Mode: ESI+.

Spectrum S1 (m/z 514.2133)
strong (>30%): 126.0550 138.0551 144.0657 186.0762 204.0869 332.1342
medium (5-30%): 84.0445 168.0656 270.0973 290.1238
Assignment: Composition C20H36NO14+; not identified further. Estimated probability 1.00. Eluted at 0.9 min.
Peaks: 84.0445: C4H6NO+ | 126.0550: C6H8NO2+ | 138.0551: C7H8NO2+ | 144.0657: C6H10NO3+ | 168.0656: C8H10NO3+ | 186.0762: C8H12NO4+ | 204.0869: C8H14NO5+ | 270.0973: C12H16NO6+ | 290.1238: C12H20NO7+ | 332.1342: C14H22NO8+

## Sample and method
Source given for the study: environmental samples
MS platform: Q Exactive
Study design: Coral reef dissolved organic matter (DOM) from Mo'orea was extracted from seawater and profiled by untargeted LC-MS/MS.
Setting: coral reef, Mo'orea
Material: seawater DOM (PPL extract)
Method: Q Exactive LC-MS/MS, PPL extract
Project: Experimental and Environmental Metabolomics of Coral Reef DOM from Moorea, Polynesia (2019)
